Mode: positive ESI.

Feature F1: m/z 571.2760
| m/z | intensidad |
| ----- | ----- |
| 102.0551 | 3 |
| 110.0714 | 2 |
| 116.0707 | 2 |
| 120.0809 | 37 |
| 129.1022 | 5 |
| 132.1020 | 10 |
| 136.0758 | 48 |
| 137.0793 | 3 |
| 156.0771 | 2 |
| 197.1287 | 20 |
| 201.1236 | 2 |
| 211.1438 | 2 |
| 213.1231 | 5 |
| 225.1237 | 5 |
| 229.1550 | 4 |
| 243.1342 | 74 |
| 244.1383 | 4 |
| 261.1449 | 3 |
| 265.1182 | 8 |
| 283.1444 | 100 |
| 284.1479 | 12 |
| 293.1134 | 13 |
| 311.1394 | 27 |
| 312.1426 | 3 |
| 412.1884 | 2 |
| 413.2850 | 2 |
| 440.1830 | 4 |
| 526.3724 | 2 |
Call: Ion C29H39N4O8+, likely [M+H]+ of C29H38N4O8; structure open. Confidence 1.00. Retention time: 214 s.
Ranked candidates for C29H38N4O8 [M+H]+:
CC(C)CC(NC(=O)C(CCC(=O)O)NC(=O)C(Cc1ccc(O)cc1)NC(=O)C(N)Cc1ccccc1)C(=O)O (in silico): 7%
CCC(C)C(NC(=O)C(CCC(=O)O)NC(=O)C(Cc1ccc(O)cc1)NC(=O)C(N)Cc1ccccc1)C(=O)O (in silico): 6%
something else: 87%
Peak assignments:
m/z 132.1020 C6H14NO2+
m/z 136.0758 C8H10NO+
m/z 197.1287 C10H17N2O2+
m/z 213.1231 C10H17N2O3+
m/z 225.1237 C11H17N2O3+
m/z 243.1342 C11H19N2O4+
m/z 265.1182 C13H17N2O4+
m/z 283.1444 C17H19N2O2+
m/z 293.1134 C14H17N2O5+
m/z 311.1394 C18H19N2O3+

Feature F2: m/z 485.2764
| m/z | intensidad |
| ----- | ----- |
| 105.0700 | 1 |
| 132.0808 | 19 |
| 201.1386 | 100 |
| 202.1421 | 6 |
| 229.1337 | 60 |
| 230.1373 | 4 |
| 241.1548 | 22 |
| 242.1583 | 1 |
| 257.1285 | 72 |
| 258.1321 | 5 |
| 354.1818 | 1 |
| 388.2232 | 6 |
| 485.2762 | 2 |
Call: Ion C26H37N4O5+, likely [M+H]+ of C26H36N4O5; structure open. Confidence 0.95. Retention time: 218 s.
Peak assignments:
m/z 132.0808 C9H10N+
m/z 201.1386 C13H17N2+
m/z 229.1337 C14H17N2O+
m/z 241.1548 C12H21N2O3+
m/z 257.1285 C15H17N2O2+
m/z 388.2232 C21H30N3O4+
m/z 485.2762 C26H37N4O5+ (precursor)

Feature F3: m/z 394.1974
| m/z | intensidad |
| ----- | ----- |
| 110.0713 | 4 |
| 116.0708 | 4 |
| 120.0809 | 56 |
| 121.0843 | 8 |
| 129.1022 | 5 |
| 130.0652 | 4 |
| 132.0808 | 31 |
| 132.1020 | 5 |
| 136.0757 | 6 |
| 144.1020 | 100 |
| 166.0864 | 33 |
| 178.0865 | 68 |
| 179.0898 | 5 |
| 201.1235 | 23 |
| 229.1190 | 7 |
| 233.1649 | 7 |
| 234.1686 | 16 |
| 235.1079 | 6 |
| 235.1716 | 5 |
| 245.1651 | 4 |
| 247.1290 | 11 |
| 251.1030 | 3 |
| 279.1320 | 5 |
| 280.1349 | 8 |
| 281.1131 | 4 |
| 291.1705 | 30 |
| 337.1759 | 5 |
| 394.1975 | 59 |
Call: Ion C19H28N3O6+, likely [M+H]+ of C19H27N3O6; structure open. Confidence 0.98. Retention time: 210 s.
Peak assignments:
m/z 116.0708 C5H10NO2+
m/z 130.0652 C9H8N+
m/z 132.0808 C9H10N+
m/z 132.1020 C6H14NO2+
m/z 136.0757 C8H10NO+
m/z 144.1020 C7H14NO2+
m/z 166.0864 C9H12NO2+
m/z 178.0865 C10H12NO2+
m/z 201.1235 C9H17N2O3+
m/z 229.1190 C10H17N2O4+
m/z 233.1649 C14H21N2O+
m/z 235.1079 C12H15N2O3+
m/z 247.1290 C10H19N2O5+
m/z 291.1705 C16H23N2O3+
m/z 337.1759 C17H25N2O5+
m/z 394.1975 C19H28N3O6+ (precursor)

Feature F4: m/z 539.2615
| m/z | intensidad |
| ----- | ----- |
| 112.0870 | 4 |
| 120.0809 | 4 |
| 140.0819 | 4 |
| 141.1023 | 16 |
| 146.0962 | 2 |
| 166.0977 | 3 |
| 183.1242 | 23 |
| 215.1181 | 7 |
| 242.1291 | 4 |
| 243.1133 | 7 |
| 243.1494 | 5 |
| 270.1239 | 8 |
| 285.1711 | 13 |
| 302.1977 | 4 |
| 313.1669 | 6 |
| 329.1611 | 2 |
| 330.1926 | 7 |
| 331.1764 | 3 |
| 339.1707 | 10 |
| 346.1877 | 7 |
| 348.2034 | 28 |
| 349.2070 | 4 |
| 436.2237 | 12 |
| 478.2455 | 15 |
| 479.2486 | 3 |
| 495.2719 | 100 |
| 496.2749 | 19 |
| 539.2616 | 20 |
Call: Ion C27H35N6O6+, likely [M+H]+ of C27H34N6O6; structure open. Confidence 0.95. Retention time: 212 s.
Peak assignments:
m/z 112.0870 C5H10N3+
m/z 140.0819 C6H10N3O+
m/z 141.1023 C7H13N2O+
m/z 183.1242 C8H15N4O+
m/z 215.1181 C13H15N2O+
m/z 242.1291 C14H16N3O+
m/z 243.1133 C14H15N2O2+
m/z 243.1494 C15H19N2O+
m/z 270.1239 C15H16N3O2+
m/z 285.1711 C16H21N4O+
m/z 313.1669 C17H21N4O2+
m/z 339.1707 C20H23N2O3+
m/z 346.1877 C17H24N5O3+
m/z 348.2034 C17H26N5O3+
m/z 436.2237 C25H30N3O4+
m/z 478.2455 C26H32N5O4+
m/z 495.2719 C26H35N6O4+
m/z 539.2616 C27H35N6O6+ (precursor)

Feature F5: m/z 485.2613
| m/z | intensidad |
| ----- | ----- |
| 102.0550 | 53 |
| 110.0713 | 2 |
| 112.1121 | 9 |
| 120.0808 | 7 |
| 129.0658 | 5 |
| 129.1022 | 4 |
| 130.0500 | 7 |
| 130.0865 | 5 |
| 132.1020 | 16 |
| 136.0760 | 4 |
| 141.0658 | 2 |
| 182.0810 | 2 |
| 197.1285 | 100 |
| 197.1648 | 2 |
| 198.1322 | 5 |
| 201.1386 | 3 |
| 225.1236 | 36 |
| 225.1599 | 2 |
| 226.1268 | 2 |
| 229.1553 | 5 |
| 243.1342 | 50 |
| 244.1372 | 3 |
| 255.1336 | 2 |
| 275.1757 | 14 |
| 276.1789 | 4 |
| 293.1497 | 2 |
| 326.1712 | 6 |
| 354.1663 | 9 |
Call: Ion formula C22H37N4O8+; adduct and structure open. Confidence 0.95. Retention time: 213 s.
Peak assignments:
m/z 102.0550 C4H8NO2+
m/z 112.1121 C7H14N+
m/z 129.0658 C5H9N2O2+
m/z 130.0500 C5H8NO3+
m/z 130.0865 C6H12NO2+
m/z 132.1020 C6H14NO2+
m/z 136.0760 C8H10NO+
m/z 197.1285 C10H17N2O2+
m/z 225.1236 C11H17N2O3+
m/z 229.1553 C11H21N2O3+
m/z 243.1342 C11H19N2O4+
m/z 275.1757 C16H23N2O2+
m/z 326.1712 C15H24N3O5+
m/z 354.1663 C16H24N3O6+

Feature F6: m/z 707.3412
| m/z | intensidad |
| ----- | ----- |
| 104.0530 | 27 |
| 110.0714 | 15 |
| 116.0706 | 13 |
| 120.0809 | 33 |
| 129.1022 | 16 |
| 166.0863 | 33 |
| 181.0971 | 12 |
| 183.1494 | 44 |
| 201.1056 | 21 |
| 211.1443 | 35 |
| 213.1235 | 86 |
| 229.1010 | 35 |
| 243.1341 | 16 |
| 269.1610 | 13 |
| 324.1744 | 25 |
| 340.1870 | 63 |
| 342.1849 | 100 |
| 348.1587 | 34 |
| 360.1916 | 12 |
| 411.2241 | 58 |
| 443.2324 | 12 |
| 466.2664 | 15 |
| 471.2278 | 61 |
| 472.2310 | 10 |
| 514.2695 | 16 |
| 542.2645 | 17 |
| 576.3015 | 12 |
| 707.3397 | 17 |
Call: Ion C33H51N6O9S+, likely [M+H]+ of C33H50N6O9S; structure open. Confidence 0.98. Retention time: 204 s.
Ranked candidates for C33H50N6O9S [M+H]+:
CSCCC(N)C(=O)N1CCCC1C(=O)NC(CC(C)C)C(=O)NC(CCC(=O)O)C(=O)NC(C)C(=O)NC(Cc1ccccc1)C(=O)O (in silico): 10%
something else: 90%
Peak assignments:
m/z 104.0530 C4H10NS+
m/z 110.0714 C5H8N3+
m/z 116.0706 C5H10NO2+
m/z 166.0863 C9H12NO2+
m/z 181.0971 C9H13N2O2+
m/z 183.1494 C10H19N2O+
m/z 201.1056 C9H17N2OS+
m/z 211.1443 C11H19N2O2+
m/z 213.1235 C10H17N2O3+
m/z 243.1341 C11H19N2O4+
m/z 269.1610 C12H21N4O3+
m/z 340.1870 C16H26N3O5+
m/z 411.2241 C19H31N4O6+
m/z 466.2664 C22H36N5O6+
m/z 471.2278 C21H35N4O6S+
m/z 707.3397 C33H51N6O9S+ (precursor)

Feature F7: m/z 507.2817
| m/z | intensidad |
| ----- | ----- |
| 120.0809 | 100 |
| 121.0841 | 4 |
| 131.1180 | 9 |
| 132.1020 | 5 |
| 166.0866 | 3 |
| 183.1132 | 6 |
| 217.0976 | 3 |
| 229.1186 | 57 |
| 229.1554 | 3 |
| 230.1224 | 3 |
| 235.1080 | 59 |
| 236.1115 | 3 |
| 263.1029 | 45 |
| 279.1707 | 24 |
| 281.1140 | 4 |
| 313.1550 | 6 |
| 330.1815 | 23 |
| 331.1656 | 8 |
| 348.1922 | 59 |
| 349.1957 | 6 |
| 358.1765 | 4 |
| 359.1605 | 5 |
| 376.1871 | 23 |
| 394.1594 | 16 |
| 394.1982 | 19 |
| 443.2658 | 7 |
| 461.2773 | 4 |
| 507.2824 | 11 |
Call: Ion C25H39N4O7+, likely [M+H]+ of C25H38N4O7; structure open. Confidence 1.00. Retention time: 212 s.
Peak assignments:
m/z 131.1180 C6H15N2O+
m/z 132.1020 C6H14NO2+
m/z 183.1132 C9H15N2O2+
m/z 229.1186 C10H17N2O4+
m/z 235.1080 C12H15N2O3+
m/z 263.1029 C13H15N2O4+
m/z 279.1707 C15H23N2O3+
m/z 281.1140 C13H17N2O5+
m/z 313.1550 C18H21N2O3+
m/z 330.1815 C18H24N3O3+
m/z 331.1656 C18H23N2O4+
m/z 348.1922 C18H26N3O4+
m/z 359.1605 C19H23N2O5+
m/z 376.1871 C19H26N3O5+
m/z 394.1982 C19H28N3O6+
m/z 443.2658 C24H35N4O4+
m/z 507.2824 C25H39N4O7+ (precursor)

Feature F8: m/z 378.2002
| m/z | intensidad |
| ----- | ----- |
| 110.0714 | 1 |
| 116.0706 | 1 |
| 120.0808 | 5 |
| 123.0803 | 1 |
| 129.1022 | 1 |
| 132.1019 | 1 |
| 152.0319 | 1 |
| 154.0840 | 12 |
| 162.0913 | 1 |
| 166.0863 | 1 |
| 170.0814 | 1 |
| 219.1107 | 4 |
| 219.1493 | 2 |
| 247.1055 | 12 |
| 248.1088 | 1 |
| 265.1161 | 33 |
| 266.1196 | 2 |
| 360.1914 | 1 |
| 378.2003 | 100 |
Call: Ion C17H29N3NaO5+, likely [M+Na]+ of C17H29N3O5; structure open. Confidence 0.98. Retention time: 205 s.
Ranked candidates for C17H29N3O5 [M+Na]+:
CC(C)CC(NC(=O)C(CC(C)C)NC(=O)C1CCC(=O)N1)C(=O)O (in silico): 5%
CCC(C)C(NC(=O)C1CCC(=O)N1)C(=O)NC(CC(C)C)C(=O)O (in silico): 4%
CCC(C)C(NC(=O)C(NC(=O)C1CCC(=O)N1)C(C)CC)C(=O)O (in silico): 3%
CCC(C)C(NC(=O)C(CC(C)C)NC(=O)C1CCC(=O)N1)C(=O)O (in silico): 3%
something else: 85%
Peak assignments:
m/z 154.0840 C6H13NNaO2+
m/z 219.1107 C10H16N2NaO2+
m/z 219.1493 C13H19N2O+
m/z 247.1055 C11H16N2NaO3+
m/z 265.1161 C11H18N2NaO4+
m/z 378.2003 C17H29N3NaO5+ (precursor)

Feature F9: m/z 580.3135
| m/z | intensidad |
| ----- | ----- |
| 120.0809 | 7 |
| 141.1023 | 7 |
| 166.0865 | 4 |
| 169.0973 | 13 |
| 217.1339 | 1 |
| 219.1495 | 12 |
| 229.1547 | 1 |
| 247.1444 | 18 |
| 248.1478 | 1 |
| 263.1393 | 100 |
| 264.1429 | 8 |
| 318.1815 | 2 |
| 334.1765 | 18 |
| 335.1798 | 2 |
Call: Ion C31H42N5O6+, likely [M+H]+ of C31H41N5O6; structure open. Likely class: Polypeptides. Confidence 1.00. Retention time: 214 s.
Ranked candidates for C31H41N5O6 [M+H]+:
CC(NC(=O)C(NC(=O)C(N)Cc1ccccc1)C(C)C)C(=O)N1CCCC1C(=O)NC(Cc1ccccc1)C(=O)O (in silico): 21%
something else: 79%
Peak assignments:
m/z 141.1023 C7H13N2O+
m/z 169.0973 C8H13N2O2+
m/z 219.1495 C13H19N2O+
m/z 247.1444 C14H19N2O2+
m/z 263.1393 C14H19N2O3+
m/z 334.1765 C17H24N3O4+

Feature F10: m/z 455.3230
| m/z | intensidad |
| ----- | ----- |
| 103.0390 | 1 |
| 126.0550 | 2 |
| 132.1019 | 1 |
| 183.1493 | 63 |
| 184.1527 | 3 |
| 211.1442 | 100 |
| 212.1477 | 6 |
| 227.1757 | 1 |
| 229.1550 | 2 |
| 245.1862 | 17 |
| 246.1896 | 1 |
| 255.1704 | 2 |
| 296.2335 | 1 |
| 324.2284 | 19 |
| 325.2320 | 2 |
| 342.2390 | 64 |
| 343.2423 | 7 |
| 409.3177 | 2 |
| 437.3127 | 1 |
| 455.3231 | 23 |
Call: Level 3: related to the [M+H]+ ion of diprotin A, CCC(C)C(N)C(=O)N1CCCC1C(=O)NC(C(=O)O)C(C)CC, with +C6H11NO (+113.0841 Da). Ion C23H43N4O5+, neutral C23H42N4O5. The link is tentative. Retention time: 214 s.
Peak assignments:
m/z 126.0550 C6H8NO2+
m/z 132.1019 C6H14NO2+
m/z 183.1493 C10H19N2O+
m/z 211.1442 C11H19N2O2+
m/z 229.1550 C11H21N2O3+
m/z 245.1862 C12H25N2O3+
m/z 296.2335 C16H30N3O2+
m/z 324.2284 C17H30N3O3+
m/z 342.2390 C17H32N3O4+
m/z 455.3231 C23H43N4O5+ (precursor)

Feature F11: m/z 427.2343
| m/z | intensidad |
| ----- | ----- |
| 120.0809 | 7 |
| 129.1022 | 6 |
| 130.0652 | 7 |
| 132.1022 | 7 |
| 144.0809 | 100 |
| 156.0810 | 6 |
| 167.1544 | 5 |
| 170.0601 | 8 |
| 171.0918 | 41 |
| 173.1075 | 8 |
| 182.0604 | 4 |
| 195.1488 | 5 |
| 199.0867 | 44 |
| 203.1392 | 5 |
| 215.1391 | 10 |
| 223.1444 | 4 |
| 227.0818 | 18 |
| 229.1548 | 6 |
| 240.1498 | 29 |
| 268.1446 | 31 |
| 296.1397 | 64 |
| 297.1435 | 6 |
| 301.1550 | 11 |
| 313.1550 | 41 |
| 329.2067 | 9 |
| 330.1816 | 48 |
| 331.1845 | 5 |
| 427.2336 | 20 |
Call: Ion C23H31N4O4+, likely [M+H]+ of C23H30N4O4; structure open. Likely class: Carboxylic acids and derivatives. Confidence 0.98. Retention time: 208 s.
Peak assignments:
m/z 130.0652 C9H8N+
m/z 132.1022 C6H14NO2+
m/z 144.0809 C10H10N+
m/z 156.0810 C11H10N+
m/z 167.1544 C10H19N2+
m/z 170.0601 C11H8NO+
m/z 171.0918 C11H11N2+
m/z 173.1075 C11H13N2+
m/z 182.0604 C12H8NO+
m/z 195.1488 C11H19N2O+
m/z 199.0867 C12H11N2O+
m/z 203.1392 C9H19N2O3+
m/z 215.1391 C10H19N2O3+
m/z 223.1444 C12H19N2O2+
m/z 227.0818 C13H11N2O2+
m/z 229.1548 C11H21N2O3+
m/z 240.1498 C15H18N3+
m/z 268.1446 C16H18N3O+
m/z 296.1397 C17H18N3O2+
m/z 301.1550 C17H21N2O3+
m/z 313.1550 C18H21N2O3+
m/z 330.1816 C18H24N3O3+
m/z 427.2336 C23H31N4O4+ (precursor)

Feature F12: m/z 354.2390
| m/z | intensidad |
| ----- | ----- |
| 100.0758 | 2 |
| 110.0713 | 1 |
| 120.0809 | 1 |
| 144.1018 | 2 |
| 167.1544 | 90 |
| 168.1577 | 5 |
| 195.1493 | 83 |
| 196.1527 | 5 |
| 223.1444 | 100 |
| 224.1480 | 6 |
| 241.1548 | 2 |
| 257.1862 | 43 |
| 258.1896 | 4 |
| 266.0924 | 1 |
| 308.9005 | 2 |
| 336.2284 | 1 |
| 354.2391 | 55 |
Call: Ion C18H32N3O4+, likely [M+H]+ of C18H31N3O4; structure open. Confidence 0.92. Retention time: 221 s.
Peak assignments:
m/z 167.1544 C10H19N2+
m/z 195.1493 C11H19N2O+
m/z 223.1444 C12H19N2O2+
m/z 257.1862 C13H25N2O3+
m/z 354.2391 C18H32N3O4+ (precursor)

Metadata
Organism: Mycolicibacterium sp. BK598
Acquired on: Q Exactive
Preparation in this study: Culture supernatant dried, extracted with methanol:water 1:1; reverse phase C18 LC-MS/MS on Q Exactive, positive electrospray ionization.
Medium: R2A
Method: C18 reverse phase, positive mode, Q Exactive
Material: culture supernatant
Strain: Mycolicibacterium sp. BK598
Extract: methanol-water (1:1)
Title: Populus trees 153 microbial isolates
Keywords: Populus tree, Plant-microbiome
MassIVE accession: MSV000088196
